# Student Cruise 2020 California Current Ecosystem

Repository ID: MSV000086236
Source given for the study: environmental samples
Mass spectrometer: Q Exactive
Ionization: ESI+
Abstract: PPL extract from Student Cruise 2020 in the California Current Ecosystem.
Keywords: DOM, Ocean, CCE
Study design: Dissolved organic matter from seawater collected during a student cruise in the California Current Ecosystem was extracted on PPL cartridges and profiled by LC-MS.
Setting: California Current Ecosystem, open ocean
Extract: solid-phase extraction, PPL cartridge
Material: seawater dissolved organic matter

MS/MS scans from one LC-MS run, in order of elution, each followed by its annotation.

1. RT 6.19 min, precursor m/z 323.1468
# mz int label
109.065 1111 C7H9O+
123.042 1902 C5H8NaO2+
123.081 1161
203.106 799 C13H15O2+
209.078 5185 C9H14NaO4+
217.122 809 C14H17O2+
245.117 901 C15H17O3+ (loss of H7NaO3)
305.138 1589
305.174 983
323.146 9999 precursor
Ion formula C15H24NaO6+; adduct and structure open. Another ion of the same compound would help confirm this. Confidence 0.93.

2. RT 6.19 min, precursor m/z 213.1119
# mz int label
99.044 8568 C5H7O2+
107.086 2541 C8H11+
109.029 3674 C6H5O2+
113.060 3191 C6H9O2+
135.080 3010 C9H11O+ (loss of C2H6O3)
139.075 9999 C8H11O2+ (loss of C3H6O2)
141.054 8837 C7H9O3+ (loss of C4H8O)
153.091 2522 C9H13O2+ (loss of C2H4O2)
163.075 3076 C10H11O2+ (loss of CH6O2)
181.086 3237 C10H13O3+ (loss of CH4O)
Ion formula C11H17O4+; adduct and structure open. Confidence 1.00.

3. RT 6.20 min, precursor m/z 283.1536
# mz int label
109.065 6967 C7H9O+
121.065 5815 C8H9O+
123.081 9394
139.075 5825 C8H11O2+
167.070 6010 C9H11O3+
177.127 9999 C12H17O+
195.138 8539 C12H19O2+ (loss of C3H4O3)
237.148 8944 C14H21O3+ (loss of CH2O2)
247.133 5620 C15H19O3+ (loss of 2 H2O)
265.143 7392 C15H21O4+ (loss of H2O)
Ion formula C15H23O5+; adduct and structure open. Confidence 1.00.

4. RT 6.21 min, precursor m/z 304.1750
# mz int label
85.065 2235 C5H9O+
97.065 9750 C6H9O+
99.044 9999 C5H7O2+
109.065 3059 C7H9O+
111.081 2876 C7H11O+
113.060 4384 C6H9O2+
121.101 1717
123.081 2890
157.086 1787 C8H13O3+
209.117 1888 C12H17O3+ (loss of C2H9NO3)
Ion formula C14H26NO6+; adduct and structure open. Confidence 1.00.

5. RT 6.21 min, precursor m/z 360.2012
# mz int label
95.086 3941 C7H11+
97.065 9444 C6H9O+
99.044 9999 C5H7O2+
109.065 5852 C7H9O+
109.101 4908 C8H13+
113.060 5577 C6H9O2+
123.081 7249
139.075 5845 C8H11O2+
167.070 3981 C9H11O3+
325.164 4689 C17H25O6+ (loss of H2O + NH3)
Ion formula C17H30NO7+; adduct and structure open. Confidence 0.97.

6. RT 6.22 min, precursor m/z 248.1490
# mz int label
89.060 4001 C4H9O2+
99.044 4921 C5H7O2+
111.081 3152 C7H11O+
125.060 4602 C7H9O2+
129.091 5673 C7H13O2+
139.075 9999 C8H11O2+
143.107 3408 C8H15O2+
167.070 8388 C9H11O3+ (loss of C2H11NO2)
171.101 4772 C9H15O3+ (loss of C2H7NO2)
199.096 7006 C10H15O4+ (loss of CH7NO)
Ion formula C11H22NO5+; adduct and structure open. Confidence 1.00.

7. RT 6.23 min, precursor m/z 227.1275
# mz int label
107.086 3261 C8H11+
109.101 3208 C8H13+
113.060 4404 C6H9O2+
121.101 4785
123.081 4589
135.080 5869 C9H11O+ (loss of C3H8O3)
149.096 9999 C10H13O+ (loss of C2H6O3)
163.112 3137 C11H15O+ (loss of CH2O2 + H2O)
177.091 7626 C11H13O2+ (loss of CH6O2)
181.122 3320 C11H17O2+ (loss of CH2O2)
Ion formula C12H19O4+; adduct and structure open. Confidence 1.00.

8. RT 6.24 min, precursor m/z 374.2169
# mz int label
95.050 8349 C6H7O+
97.065 5468 C6H9O+
99.044 3498 C5H7O2+
109.065 4628 C7H9O+
111.081 3315 C7H11O+
113.060 4013 C6H9O2+
123.081 6410
169.086 4714 C9H13O3+
299.149 9999 C15H23O6+ (loss of C3H9NO)
339.144 3620
C18H32NO7+; most likely C18H28O7 as [M+NH4]+. No structure assigned. Confidence 0.93.
